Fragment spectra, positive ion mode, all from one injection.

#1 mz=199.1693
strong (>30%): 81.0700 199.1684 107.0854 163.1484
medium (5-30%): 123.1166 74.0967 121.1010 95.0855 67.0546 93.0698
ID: Composition C12H23O2+; not identified further. RT 4.9 min.
Peaks: 67.0546 = C5H7+ loss of C7H16O2; 81.0700 = C6H9+ loss of C6H14O2; 93.0698 = C7H9+ loss of C5H14O2; 95.0855 = C7H11+ loss of C5H12O2; 107.0854 = C8H11+ loss of C4H12O2; 121.1010 = C9H13+ loss of C3H10O2; 123.1166 = C9H15+ loss of C3H8O2; 163.1484 = C12H19+ loss of 2 H2O; 199.1684 = C12H23O2+ precursor

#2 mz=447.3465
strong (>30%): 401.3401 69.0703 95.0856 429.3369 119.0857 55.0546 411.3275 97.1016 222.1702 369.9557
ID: Composition C28H47O4+; not identified further. RT 7.0 min.
Peaks: 55.0546 = C4H7+; 69.0703 = C5H9+; 95.0856 = C7H11+; 97.1016 = C7H13+; 119.0857 = C9H11+; 401.3401 = C27H45O2+ loss of CH2O2; 429.3369 = C28H45O3+ loss of H2O

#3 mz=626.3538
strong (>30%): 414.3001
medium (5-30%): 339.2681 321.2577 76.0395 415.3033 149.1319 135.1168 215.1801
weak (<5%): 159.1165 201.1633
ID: C32H52NO11+; most likely C32H51NO11 as [M+H]+. No structure assigned. Likely class: Steroids and steroid derivatives. RT 4.5 min.
Candidates for C32H51NO11 [M+H]+, with the chance of each: Glycochenodeoxycholic acid 3-glucuronide, CC(CCC(=O)NCC(=O)O)C1CCC2C3C(O)CC4CC(OC5OC(C(=O)O)C(O)C(O)C5O)CCC4(C)C3CCC12C (0.24); CC(CCC(=O)NCC(=O)O)C1CCC2C3CCC4CC(OC5OC(C(=O)O)C(O)C(O)C5O)CCC4(C)C3CC(O)C12C (in silico) (0.11); something else (0.65)
Peaks: 76.0395 = C2H6NO2+; 135.1168 = C10H15+; 149.1319 = C11H17+; 159.1165 = C12H15+; 201.1633 = C15H21+; 215.1801 = C16H23+; 321.2577 = C24H33+; 339.2681 = C24H35O+; 414.3001 = C26H40NO3+

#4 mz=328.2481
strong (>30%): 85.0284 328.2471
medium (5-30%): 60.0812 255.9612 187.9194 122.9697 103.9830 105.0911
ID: Composition C18H34NO4+; not identified further. RT 4.7 min.
Peaks: 60.0812 = C3H10N+; 85.0284 = C4H5O2+; 105.0911 = C5H13O2+; 328.2471 = C18H34NO4+ precursor

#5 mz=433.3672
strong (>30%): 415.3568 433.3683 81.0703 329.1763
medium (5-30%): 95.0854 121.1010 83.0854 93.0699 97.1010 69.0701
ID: Composition C28H49O3+; not identified further. RT 8.3 min.
Peaks: 69.0701 = C5H9+; 81.0703 = C6H9+; 83.0854 = C6H11+; 93.0699 = C7H9+; 95.0854 = C7H11+; 97.1010 = C7H13+; 121.1010 = C9H13+; 415.3568 = C28H47O2+ loss of H2O; 433.3683 = C28H49O3+ precursor

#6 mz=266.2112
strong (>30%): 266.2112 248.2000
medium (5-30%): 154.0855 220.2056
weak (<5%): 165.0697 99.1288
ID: Composition C16H28NO2+; not identified further. RT 4.5 min.
Peaks: 154.0855 = C8H12NO2+ loss of C8H16; 220.2056 = C15H26N+ loss of CH2O2; 248.2000 = C16H26NO+ loss of H2O; 266.2112 = C16H28NO2+ precursor

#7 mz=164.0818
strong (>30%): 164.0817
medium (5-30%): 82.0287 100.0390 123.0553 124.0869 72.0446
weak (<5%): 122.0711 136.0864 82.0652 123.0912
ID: Composition C8H10N3O+; not identified further. RT 11.7 min.
Peaks: 72.0446 = C3H6NO+ loss of C5H4N2; 82.0287 = C4H4NO+ loss of C4H6N2; 82.0652 = C5H8N+ loss of C3H2N2O; 122.0711 = C6H8N3+ loss of C2H2O; 123.0553 = C6H7N2O+ loss of C2H3N; 136.0864 = C7H10N3+ loss of CO; 164.0817 = C8H10N3O+ precursor

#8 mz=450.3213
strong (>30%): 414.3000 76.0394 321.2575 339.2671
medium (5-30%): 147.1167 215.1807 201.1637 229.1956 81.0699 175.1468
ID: Formula C26H43NO5, ion [M+H]+. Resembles Glycoursodeoxycholic acid (CC(CCC(=O)NCC(=O)O)C1CCC2C3C(O)CC4CC(O)CCC4(C)C3CCC12C) but not peak for peak; possibly an isomer. Could also be glycodeoxycholic acid (CC(CCC(=O)NCC(=O)O)C1CCC2C3CCC4CC(O)CCC4(C)C3CC(O)C12C). Compound class: Lipids and lipid-like molecules > Steroids and steroid derivatives. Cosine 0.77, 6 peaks. RT 4.5 min.
Peaks: 76.0394 = C2H6NO2+; 201.1637 = C15H21+; 321.2575 = C24H33+ loss of C2H11NO5; 339.2671 = C24H35O+ loss of C2H9NO4; 414.3000 = C26H40NO3+ loss of 2 H2O

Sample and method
Species: Homo sapiens
Mass spectrometer: Q Exactive
Run details: material: blood plasma; clinical group: sleep deprivation; method: C18 positive mode Q Exactive; time: Visit2; sampling clock time: 23:15; extract: methanol-water (4:1)
Data set: ONR Primary - Human-Plasma
